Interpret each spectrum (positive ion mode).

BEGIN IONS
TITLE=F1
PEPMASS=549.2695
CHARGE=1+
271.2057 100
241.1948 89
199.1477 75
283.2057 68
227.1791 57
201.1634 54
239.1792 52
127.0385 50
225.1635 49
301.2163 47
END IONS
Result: Composition C29H41O10+; not identified further. Confidence 0.97. RT = 11.4 min.
Fragment ions: 271.2057 C19H27O+; 241.1948 C18H25+; 239.1792 C18H23+; 227.1791 C17H23+; 225.1635 C17H21+; 201.1634 C15H21+; 199.1477 C15H19+; 127.0385 C6H7O3+

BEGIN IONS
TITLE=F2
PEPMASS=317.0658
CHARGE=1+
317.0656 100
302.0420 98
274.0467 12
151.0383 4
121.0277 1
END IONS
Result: Composition C16H13O7+; not identified further. Confidence 1.00. RT = 11.2 min.
Fragment ions: 317.0656 precursor; 302.0420 C15H10O7+•; 274.0467 C14H10O6+•

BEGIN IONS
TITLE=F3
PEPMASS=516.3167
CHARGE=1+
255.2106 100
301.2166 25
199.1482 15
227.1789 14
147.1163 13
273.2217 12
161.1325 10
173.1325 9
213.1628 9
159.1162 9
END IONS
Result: C26H46NO9+; most likely C26H42O9 as [M+NH4]+. No structure assigned. Confidence 0.97. RT = 11.2 min.
Fragment ions: 255.2106 C19H27+; 227.1789 C17H23+; 213.1628 C16H21+; 199.1482 C15H19+; 173.1325 C13H17+; 161.1325 C12H17+; 159.1162 C12H15+; 147.1163 C11H15+

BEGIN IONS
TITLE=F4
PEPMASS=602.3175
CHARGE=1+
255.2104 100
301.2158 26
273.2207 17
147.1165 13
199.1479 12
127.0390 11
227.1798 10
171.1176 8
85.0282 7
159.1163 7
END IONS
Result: C29H48NO12+; most likely C29H44O12 as [M+NH4]+. No structure assigned. Confidence 0.97. RT = 11.3 min.
Fragment ions: 301.2158 C20H29O2+; 273.2207 C19H29O+; 255.2104 C19H27+; 199.1479 C15H19+; 159.1163 C12H15+; 147.1165 C11H15+; 127.0390 C6H7O3+; 85.0282 C4H5O2+

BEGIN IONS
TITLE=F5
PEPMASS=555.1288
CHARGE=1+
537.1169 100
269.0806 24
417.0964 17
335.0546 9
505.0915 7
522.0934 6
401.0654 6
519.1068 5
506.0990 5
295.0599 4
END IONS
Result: C31H23O10+; most likely C31H22O10 as [M+H]+. No structure assigned. Confidence 0.96. RT = 11.3 min.
Fragment ions: 537.1169 C31H21O9+; 519.1068 C31H19O8+; 505.0915 C30H17O8+; 417.0964 C24H17O7+; 401.0654 C23H13O7+; 335.0546 C19H11O6+; 269.0806 C16H13O4+

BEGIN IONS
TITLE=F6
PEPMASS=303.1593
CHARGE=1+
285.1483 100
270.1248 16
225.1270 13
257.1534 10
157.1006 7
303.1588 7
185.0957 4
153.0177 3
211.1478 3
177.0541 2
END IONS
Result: Composition C18H23O4+; not identified further. Confidence 1.00. RT = 11.3 min.
Fragment ions: 303.1588 precursor; 285.1483 C18H21O3+; 270.1248 C17H18O3+•; 257.1534 C17H21O2+; 225.1270 C16H17O+; 157.1006 C12H13+

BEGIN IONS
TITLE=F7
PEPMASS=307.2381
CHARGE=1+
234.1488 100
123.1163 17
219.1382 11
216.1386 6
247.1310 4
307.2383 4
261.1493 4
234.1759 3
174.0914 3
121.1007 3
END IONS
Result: Composition C18H31N2O2+; not identified further. Confidence 0.99. RT = 11.2 min.
Possible structures for C18H30N2O2 [M+H]+ (probability): CC1CCC2C(=O)N(C3CC(C)(C)NC(C)(C)C3)C(=O)C2C1 (0.23); CC1CCCc2c1c(O)n(C1CC(C)(C)NC(C)(C)C1)c2O (0.06); none of these (0.71)
Fragment ions: 307.2383 precursor; 234.1488 C14H20NO2+; 123.1163 C9H15+

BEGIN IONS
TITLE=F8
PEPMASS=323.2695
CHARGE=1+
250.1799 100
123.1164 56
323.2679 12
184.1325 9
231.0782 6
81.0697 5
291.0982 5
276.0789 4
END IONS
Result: C19H35N2O2+; most likely C19H34N2O2 as [M+H]+. No structure assigned. Confidence 0.95. RT = 11.4 min.
Possible structures for C19H34N2O2 [M+H]+ (probability): CCC(C)Cc1c(C)c(O)n(C2CC(C)(C)NC(C)(C)C2)c1O (0.26); CCCCCCC1CC(=O)N(C2CC(C)(C)NC(C)(C)C2)C1=O (in silico) (0.13); CCC(C)C1C(=O)N(C2CC(C)(C)NC(C)(C)C2)C(=O)C1(C)C (0.04); none of these (0.57)
Fragment ions: 323.2679 precursor; 250.1799 C15H24NO2+; 184.1325 C10H18NO2+; 123.1164 C9H15+; 81.0697 C6H9+

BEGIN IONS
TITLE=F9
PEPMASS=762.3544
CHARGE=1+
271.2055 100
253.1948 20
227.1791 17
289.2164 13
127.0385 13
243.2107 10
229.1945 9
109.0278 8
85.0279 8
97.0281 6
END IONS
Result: C35H56NO17+; most likely C35H52O17 as [M+NH4]+. No structure assigned. Confidence 0.95. RT = 11.3 min.
Fragment ions: 271.2055 C19H27O+; 253.1948 C19H25+; 243.2107 C18H27+; 229.1945 C17H25+; 227.1791 C17H23+; 127.0385 C6H7O3+; 109.0278 C6H5O2+; 97.0281 C5H5O2+; 85.0279 C4H5O2+

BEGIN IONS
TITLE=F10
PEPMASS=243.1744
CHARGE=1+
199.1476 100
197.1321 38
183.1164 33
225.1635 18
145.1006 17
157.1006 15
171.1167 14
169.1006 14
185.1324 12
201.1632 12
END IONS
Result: Composition C17H23O+; not identified further. Confidence 1.00. RT = 11.4 min.
Fragment ions: 225.1635 C17H21+; 201.1632 C15H21+; 199.1476 C15H19+; 197.1321 C15H17+; 185.1324 C14H17+; 183.1164 C14H15+; 171.1167 C13H15+; 169.1006 C13H13+; 157.1006 C12H13+; 145.1006 C11H13+

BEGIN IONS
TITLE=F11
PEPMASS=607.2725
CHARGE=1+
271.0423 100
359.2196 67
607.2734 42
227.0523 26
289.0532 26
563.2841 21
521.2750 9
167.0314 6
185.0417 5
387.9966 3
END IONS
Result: Composition C29H44NaO12+; not identified further. Confidence 0.99. RT = 11.4 min.
Fragment ions: 607.2734 precursor; 359.2196 C22H31O4+; 271.0423 C9H12NaO8+; 227.0523 C8H12NaO6+; 185.0417 C6H10NaO5+; 167.0314 C6H8NaO4+

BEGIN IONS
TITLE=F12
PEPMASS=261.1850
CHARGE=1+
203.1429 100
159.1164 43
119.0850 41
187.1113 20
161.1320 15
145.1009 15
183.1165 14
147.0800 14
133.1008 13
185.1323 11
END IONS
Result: Composition C17H25O2+; not identified further. Confidence 0.99. RT = 10.9 min.
Fragment ions: 203.1429 C14H19O+; 187.1113 C13H15O+; 185.1323 C14H17+; 183.1165 C14H15+; 161.1320 C12H17+; 159.1164 C12H15+; 147.0800 C10H11O+; 145.1009 C11H13+; 133.1008 C10H13+; 119.0850 C9H11+

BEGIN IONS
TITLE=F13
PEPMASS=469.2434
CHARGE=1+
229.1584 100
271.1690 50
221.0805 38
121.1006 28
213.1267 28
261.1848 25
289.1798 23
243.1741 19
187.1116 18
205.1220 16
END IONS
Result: Composition C24H37O9+; not identified further. Confidence 0.98. RT = 10.9 min.
Fragment ions: 289.1798 C18H25O3+; 271.1690 C18H23O2+; 261.1848 C17H25O2+; 243.1741 C17H23O+; 229.1584 C16H21O+; 221.0805 C12H13O4+; 213.1267 C15H17O+; 205.1220 C13H17O2+; 187.1116 C13H15O+; 121.1006 C9H13+

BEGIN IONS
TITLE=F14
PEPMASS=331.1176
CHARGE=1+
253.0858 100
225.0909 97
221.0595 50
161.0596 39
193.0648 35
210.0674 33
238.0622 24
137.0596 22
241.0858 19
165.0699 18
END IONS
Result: C18H19O6+; most likely C18H18O6 as [M+H]+. No structure assigned. Confidence 0.96. RT = 11.1 min.
Possible structures for C18H18O6 [M+H]+ (probability): Ficusal, COc1cc(C2Oc3c(OC)cc(C=O)cc3C2CO)ccc1O (0.34); COc1cc(O)cc(C2Oc3c(OC)cc(C=O)cc3C2CO)c1 (0.05); 3,4-bis(4-hydroxy-3-methoxyphenyl)oxolan-2-one, COc1cc(C2COC(=O)C2c2ccc(O)c(OC)c2)ccc1O (0.05); none of these (0.56)
Fragment ions: 253.0858 C16H13O3+; 241.0858 C15H13O3+; 238.0622 C15H10O3+•; 225.0909 C15H13O2+; 221.0595 C15H9O2+; 210.0674 C14H10O2+•; 193.0648 C14H9O+; 165.0699 C13H9+; 161.0596 C10H9O2+; 137.0596 C8H9O2+

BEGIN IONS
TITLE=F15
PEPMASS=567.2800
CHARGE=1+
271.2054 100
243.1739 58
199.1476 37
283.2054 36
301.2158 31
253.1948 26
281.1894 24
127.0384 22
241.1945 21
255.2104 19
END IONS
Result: Composition C29H43O11+; not identified further. Confidence 0.96. RT = 11.4 min.
Fragment ions: 301.2158 C20H29O2+; 283.2054 C20H27O+; 281.1894 C20H25O+; 271.2054 C19H27O+; 255.2104 C19H27+; 253.1948 C19H25+; 243.1739 C17H23O+; 241.1945 C18H25+; 199.1476 C15H19+; 127.0384 C6H7O3+

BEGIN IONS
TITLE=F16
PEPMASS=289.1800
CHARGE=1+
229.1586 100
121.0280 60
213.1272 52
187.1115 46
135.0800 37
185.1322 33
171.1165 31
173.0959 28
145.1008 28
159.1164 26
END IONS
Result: Composition C18H25O3+; not identified further. Confidence 1.00. Possibly an in-source product of F13. RT = 10.9 min.
Fragment ions: 229.1586 C16H21O+; 213.1272 C15H17O+; 187.1115 C13H15O+; 185.1322 C14H17+; 173.0959 C12H13O+; 171.1165 C13H15+; 159.1164 C12H15+; 145.1008 C11H13+; 135.0800 C9H11O+; 121.0280 C7H5O2+

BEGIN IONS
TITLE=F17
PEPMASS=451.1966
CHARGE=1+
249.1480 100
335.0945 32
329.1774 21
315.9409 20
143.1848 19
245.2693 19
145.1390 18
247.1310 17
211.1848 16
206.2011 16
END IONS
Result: Unassigned. RT = 11.3 min

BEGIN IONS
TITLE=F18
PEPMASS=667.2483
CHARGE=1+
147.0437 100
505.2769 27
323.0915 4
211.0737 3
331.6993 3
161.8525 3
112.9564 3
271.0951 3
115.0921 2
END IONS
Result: Not annotated. RT = 11.1 min

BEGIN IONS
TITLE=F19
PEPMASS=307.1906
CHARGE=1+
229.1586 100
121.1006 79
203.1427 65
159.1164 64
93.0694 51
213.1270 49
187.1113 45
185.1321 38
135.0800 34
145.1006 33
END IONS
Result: Composition C18H27O4+; not identified further. Confidence 1.00. RT = 10.9 min.
Fragment ions: 229.1586 C16H21O+; 213.1270 C15H17O+; 203.1427 C14H19O+; 187.1113 C13H15O+; 185.1321 C14H17+; 159.1164 C12H15+; 145.1006 C11H13+; 135.0800 C9H11O+; 121.1006 C9H13+; 93.0694 C7H9+

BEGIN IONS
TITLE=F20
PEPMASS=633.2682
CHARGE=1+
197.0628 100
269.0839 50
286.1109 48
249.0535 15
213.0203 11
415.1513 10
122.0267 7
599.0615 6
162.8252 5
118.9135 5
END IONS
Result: Unknown. RT = 11.2 min

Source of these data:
Species: Sorghum bicolor
MS platform: Orbitrap Fusion
Method: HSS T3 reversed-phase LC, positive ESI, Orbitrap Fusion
Material: root
Strain: accession PI29
Data set: Sorghum Root Metabolomics
Tags: Sorghum, root, plant
Accession: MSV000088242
